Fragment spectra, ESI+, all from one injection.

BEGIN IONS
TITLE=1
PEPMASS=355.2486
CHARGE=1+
81.0707 100 C6H9+
95.0862 93 C7H11+
109.1019 92 C8H13+
121.1018 91 C9H13+
123.1174 75 C9H15+
177.1281 75 C12H17O+
107.0862 74 C8H11+
93.0706 66 C7H9+
159.1174 62 C12H15+
109.0655 54 C7H9O+
294.2439 54
147.1174 53 C11H15+
135.1174 52 C10H15+
194.1545 48
133.1016 47 C10H13+
137.0966 46 C9H13O+
123.0810 46 C8H11O+
119.0861 45 C9H11+
145.1016 45 C11H13+
120.0450 44
111.0810 41 C7H11O+
95.0498 40 C6H7O+
END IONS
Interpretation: C20H35O5+; most likely C20H34O5 as [M+H]+. No structure assigned. Eluted at 774 s.

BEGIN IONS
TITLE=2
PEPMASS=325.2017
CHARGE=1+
83.0500 100 C5H7O+
289.1809 49 C18H25O3+
95.0863 48 C7H11+
109.1018 42 C8H13+
325.2024 39 precursor
81.0707 38 C6H9+
107.0861 35 C8H11+
123.0810 34 C8H11O+
121.1017 33 C9H13+
261.1856 33 C17H25O2+
271.1703 33 C18H23O2+
97.0655 30 C6H9O+
93.0706 28 C7H9+
119.0862 27 C9H11+
95.0499 26 C6H7O+
125.0967 25 C8H13O+
123.1174 24 C9H15+
133.1017 24 C10H13+
143.1073 23 C8H15O2+
207.1385 23 C13H19O2+
137.0965 23 C9H13O+
109.0656 23 C7H9O+
END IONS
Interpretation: Ion formula C18H29O5+; adduct and structure open. Eluted at 774 s.

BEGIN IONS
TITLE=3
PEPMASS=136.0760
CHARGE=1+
118.0656 100 C8H8N+
136.0760 71 precursor
94.0658 13 C6H8N+
91.0549 12 C7H7+
93.0706 3
119.0689 3
81.0707 2
95.0863 2
END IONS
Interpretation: Ion formula C8H10NO+; adduct and structure open. Eluted at 776 s.

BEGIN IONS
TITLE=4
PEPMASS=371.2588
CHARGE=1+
353.2483 100 C24H33O2+
95.0862 64 C7H11+
91.0582 58
285.0105 56
73.0476 54
211.1487 48 C16H19+
335.2382 46 C24H31O+
371.2589 40 precursor
270.1985 24 C19H26O+•
109.1017 21 C8H13+
253.1956 21 C19H25+
252.1876 20 C19H24+•
121.1017 20 C9H13+
159.1171 20 C12H15+
197.1330 20 C15H17+
145.1016 20 C11H13+
81.0706 20 C6H9+
123.0809 19 C8H11O+
157.1016 18 C12H13+
107.0861 18 C8H11+
101.0603 16 C5H9O2+
147.1172 15 C11H15+
END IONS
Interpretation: Ion formula C24H35O3+; adduct and structure open. Eluted at 771 s.

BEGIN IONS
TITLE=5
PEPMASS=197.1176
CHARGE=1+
137.0965 100 C9H13O+
95.0862 67 C7H11+
109.1018 41 C8H13+
123.0810 32 C8H11O+
179.1071 30 C11H15O2+
151.1122 27 C10H15O+
139.0758 27 C8H11O2+
197.1180 21 precursor
174.0147 20
121.1017 15 C9H13+
133.1016 14 C10H13+
81.0706 14 C6H9+
119.0860 12 C9H11+
175.0340 12
137.0602 12 C8H9O2+
67.0551 12 C5H7+
93.0705 11 C7H9+
161.0963 10 C11H13O+
139.1119 10 C9H15O+
107.0861 10 C8H11+
161.1329 8
97.0655 8 C6H9O+
END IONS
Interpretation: Ion formula C11H17O3+; adduct and structure open. Eluted at 766 s.

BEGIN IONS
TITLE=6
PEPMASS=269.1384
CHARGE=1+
125.0602 100 C7H9O2+
205.1230 98 C13H17O2+
187.1124 93 C13H15O+
191.1073 92 C12H15O2+
97.0655 75 C6H9O+
163.1121 71 C11H15O+
123.0809 71 C8H11O+
251.1288 70 C14H19O4+
107.0862 69 C8H11+
209.1179 67 C12H17O3+
145.1016 64 C11H13+
233.1181 63 C14H17O3+
233.1540 63
105.0341 62 C7H5O+
81.0707 59 C6H9+
215.1074 59 C14H15O2+
127.0758 58 C7H11O2+
95.0863 56 C7H11+
143.0707 55 C7H11O3+
109.0654 53 C7H9O+
241.0865 52
121.1017 49 C9H13+
END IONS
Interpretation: Ion formula C14H21O5+; adduct and structure open. Eluted at 769 s.

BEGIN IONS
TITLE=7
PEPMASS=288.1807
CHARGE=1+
76.0401 100 C2H6NO2+
149.1329 81 C11H17+
153.1277 73 C10H17O+
135.1172 36 C10H15+
93.0705 31 C7H9+
113.0966 30 C7H13O+
195.1386 28 C12H19O2+
177.1279 26 C12H17O+
99.0811 24 C6H11O+
228.1600 23 C12H22NO3+
186.0767 22 C8H12NO4+
81.0707 21 C6H9+
151.1122 20 C10H15O+
107.0861 20 C8H11+
95.0862 19 C7H11+
224.1653 19 C13H22NO2+
85.1019 18 C6H13+
270.1711 17 C14H24NO4+
158.0815 17 C7H12NO3+
97.0655 17 C6H9O+
71.0864 14 C5H11+
155.1070 13 C9H15O2+
END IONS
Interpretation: C14H26NO5+; most likely C14H25NO5 as [M+H]+. No structure assigned. Eluted at 768 s.

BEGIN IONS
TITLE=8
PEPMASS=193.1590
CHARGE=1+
175.1485 100 C13H19+
133.1016 44 C10H13+
119.0860 23 C9H11+
193.1593 22 precursor
109.1017 18 C8H13+
95.0862 14 C7H11+
147.1172 12 C11H15+
135.1172 10 C10H15+
137.0964 9 C9H13O+
105.0705 7 C8H9+
151.1122 6 C10H15O+
151.1486 5 C11H19+
175.1146 5
107.0861 4 C8H11+
91.0550 4 C7H7+
121.1017 4 C9H13+
93.0706 4 C7H9+
149.1327 4 C11H17+
67.0551 4 C5H7+
81.0707 3 C6H9+
69.0707 3 C5H9+
176.1520 2
END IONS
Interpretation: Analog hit: 12-Hydroxy lauric acid | O=C(O)CCCCCCCCCCCO | [M+H-2H2O]+ | delta +12.0000 | +C. That gives C13H21O+. The formula is firmer than the structure. Eluted at 766 s.

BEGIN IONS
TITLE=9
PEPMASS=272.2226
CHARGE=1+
193.1594 100 C13H21O+
219.1751 21 C15H23O+
237.1856 16 C15H25O2+
201.1645 10 C15H21+
175.1488 7 C13H19+
95.0863 6 C7H11+
109.1018 4 C8H13+
177.1646 4
191.1801 4
161.1329 4
119.0860 4
135.1173 3
81.0708 3
121.1018 3
145.1017 2
194.1630 2
107.0861 2
123.0812 2
105.0705 2
END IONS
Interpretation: Ion formula C15H30NO3+; adduct and structure open. Eluted at 776 s.

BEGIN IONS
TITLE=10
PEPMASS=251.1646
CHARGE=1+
205.1592 100 C14H21O+
187.1487 61 C14H19+
233.1548 28 C15H21O2+
161.1328 22 C12H17+
251.1650 20 precursor
95.0861 15 C7H11+
145.1015 15 C11H13+
167.1071 15 C10H15O2+
147.1171 14 C11H15+
177.1642 13 C13H21+
81.0707 13 C6H9+
121.1017 11 C9H13+
107.0860 11 C8H11+
159.1172 10 C12H15+
109.1017 10 C8H13+
149.0965 9 C10H13O+
205.1253 9
191.1071 9 C12H15O2+
187.1127 9 C13H15O+
119.0860 9 C9H11+
123.0808 9 C8H11O+
105.0704 8 C8H9+
END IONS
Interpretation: Ion formula C15H23O3+; adduct and structure open. Eluted at 772 s.

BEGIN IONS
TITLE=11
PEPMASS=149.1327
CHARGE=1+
149.1329 100 precursor
93.0706 59 C7H9+
107.0861 51 C8H11+
81.0707 34 C6H9+
121.1018 30 C9H13+
79.0551 29 C6H7+
67.0552 12 C5H7+
73.0657 12
91.0549 11 C7H7+
121.0289 9
131.0495 9
59.0502 8
69.0708 6 C5H9+
121.0654 6
105.0706 6 C8H9+
131.0863 5
107.0497 4
95.0861 4 C7H11+
108.9049 4
83.0866 4 C6H11+
95.0497 3
55.0551 3 C4H7+
END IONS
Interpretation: Ion formula C11H17+; adduct and structure open. Eluted at 766 s.

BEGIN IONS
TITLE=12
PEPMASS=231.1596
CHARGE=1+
149.1329 100 C11H17+
93.0706 65 C7H9+
155.1071 62 C9H15O2+
113.0966 55 C7H13O+
99.0811 50 C6H11O+
107.0861 47 C8H11+
109.1018 44 C8H13+
81.0707 39 C6H9+
137.0965 34 C9H13O+
95.0862 33 C7H11+
85.1020 32 C6H13+
79.0550 30 C6H7+
71.0864 30 C5H11+
67.0552 28 C5H7+
121.1017 25 C9H13+
135.1172 24 C10H15+
97.0655 22 C6H9O+
69.0708 19 C5H9+
111.0446 16 C6H7O2+
213.1285 16
167.1436 16 C11H19O+
83.0864 14 C6H11+
END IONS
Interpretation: C12H23O4+; most likely C12H22O4 as [M+H]+. No structure assigned. Eluted at 765 s.

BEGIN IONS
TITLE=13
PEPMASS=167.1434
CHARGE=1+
107.0861 100 C8H11+
121.1017 77 C9H13+
93.0706 53 C7H9+
149.0965 48
121.0653 45
149.1329 40 C11H17+
167.1435 35 precursor
79.0551 27 C6H7+
109.0654 27 C7H9O+
81.0706 24 C6H9+
149.0452 22
125.0603 21
125.0965 20 C8H13O+
139.1121 19 C9H15O+
69.0707 18 C5H9+
71.0864 18 C5H11+
97.0655 17 C6H9O+
99.0811 16 C6H11O+
111.0810 14 C7H11O+
67.0551 14 C5H7+
84.9604 13
95.0863 12 C7H11+
END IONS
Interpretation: Ion formula C11H19O+; adduct and structure open. Eluted at 768 s.

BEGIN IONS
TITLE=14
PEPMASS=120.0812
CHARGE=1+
120.0814 100 precursor
103.0550 28 C8H7+
93.0707 20 C7H9+
91.0550 10 C7H7+
92.0584 8
84.9604 6
95.0500 5
105.0707 4
88.0050 3
105.0456 3
97.0083 3
65.0394 2 C5H5+
92.0500 2 C6H6N+
79.0551 2 C6H7+
77.0394 2 C6H5+
74.0609 2
104.0586 1
END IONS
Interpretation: Ion formula C8H10N+; adduct and structure open. Eluted at 770 s.

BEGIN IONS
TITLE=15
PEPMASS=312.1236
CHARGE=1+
195.0658 100 C10H11O4+
165.0551 91 C9H9O3+
130.0656 20 C9H8N+
149.0602 6 C9H9O2+
95.0862 4
81.0707 3
109.1017 3
121.1018 3
123.0809 3
107.0862 2
127.0760 2
93.0706 2
END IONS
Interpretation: Ion formula C18H18NO4+; adduct and structure open. Eluted at 774 s.

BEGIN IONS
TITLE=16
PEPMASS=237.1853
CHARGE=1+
193.1594 100 C13H21O+
121.0847 25
167.0902 21
175.1488 20 C13H19+
120.0814 18
219.1749 18 C15H23O+
201.1645 17 C15H21+
95.0862 15 C7H11+
166.0868 12
119.0861 11 C9H11+
109.1018 10 C8H13+
135.1173 10 C10H15+
159.1173 9 C12H15+
107.0862 9 C8H11+
123.0810 9 C8H11O+
177.1644 9 C13H21+
161.1329 8 C12H17+
81.0707 8 C6H9+
145.1017 8
121.1017 7 C9H13+
237.1849 6 precursor
219.1396 6
END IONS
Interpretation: Level 4: C15H25O2+. Eluted at 775 s.

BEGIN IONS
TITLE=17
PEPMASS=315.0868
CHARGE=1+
255.0658 100 C15H11O4+
223.0760 62 C15H11O2+
207.0811 40 C15H11O+
297.0763 22 C17H13O5+
251.0709 17 C16H11O3+
227.0707 17 C14H11O3+
225.0918 14 C15H13O2+
120.0813 13
179.0861 12 C14H11+
121.0653 11 C8H9O+
166.0866 6
95.0862 6
121.1017 6
97.0656 5 C6H9O+
195.0811 5 C14H11O+
123.0810 5
109.1019 4
122.0685 4
279.0648 4
81.0707 4 C6H9+
105.0341 4 C7H5O+
113.0604 4 C6H9O2+
END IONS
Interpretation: C17H15O6+ fits the precursor and fragments; [M+H]+ of C17H14O6. Structure not assigned. Eluted at 766 s.

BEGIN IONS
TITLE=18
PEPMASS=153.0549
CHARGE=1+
153.0549 100 precursor
135.0444 85 C8H7O2+
93.0705 75
111.0810 71
107.0861 60
95.0498 57 C6H7O+
135.1171 41
111.0447 36 C6H7O2+
125.0602 36 C7H9O2+
109.0654 32 C7H9O+
107.0497 31 C7H7O+
109.1017 30
97.0655 30 C6H9O+
79.0551 28 C6H7+
81.0707 28 C6H9+
95.0861 27
125.0965 26
135.0805 25
69.0708 22 C5H9+
83.0499 18 C5H7O+
93.0343 17 C6H5O+
97.0291 15 C5H5O2+
END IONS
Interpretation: Ion formula C8H9O3+; adduct and structure open. Eluted at 774 s.

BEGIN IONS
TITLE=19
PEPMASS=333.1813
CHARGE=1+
116.0711 100 C5H10NO2+
120.0813 54 C8H10N+
70.0660 20 C4H8N+
287.2012 16
190.1232 12 C12H16NO+
95.0862 6 C7H11+
241.1958 5
106.0658 4
81.0707 4
269.1914 4
109.1018 4
121.1018 2
287.1447 2
107.0860 2
END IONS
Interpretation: C18H25N2O4+; most likely C18H24N2O4 as [M+H]+. No structure assigned. Eluted at 769 s.

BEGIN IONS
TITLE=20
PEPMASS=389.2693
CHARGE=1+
353.2487 100 C24H33O2+
371.2592 70 C24H35O3+
335.2388 38 C24H31O+
211.1489 33 C16H19+
95.0862 27 C7H11+
159.1172 20 C12H15+
121.1017 18 C9H13+
247.1699 18 C16H23O2+
270.1989 16 C19H26O+•
253.1958 16 C19H25+
107.0862 15 C8H11+
81.0707 14 C6H9+
147.1172 14 C11H15+
389.2648 14
145.1015 14 C11H13+
109.1018 14 C8H13+
253.1593 13
97.0655 13 C6H9O+
137.0965 13 C9H13O+
123.0811 12 C8H11O+
119.0861 12 C9H11+
135.1173 12 C10H15+
END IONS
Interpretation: Ion formula C24H37O4+; adduct and structure open. Class: Steroids and steroid derivatives. Eluted at 767 s.

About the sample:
Species: Mus musculus
MS platform: Q-Exactive
Study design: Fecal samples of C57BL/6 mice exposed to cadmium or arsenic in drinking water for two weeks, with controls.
Material: feces
Time: 2 weeks exposure
Strain: C57BL/6
Method: nanoLC Q-Exactive positive DDA
Medium: drinking water
Dataset: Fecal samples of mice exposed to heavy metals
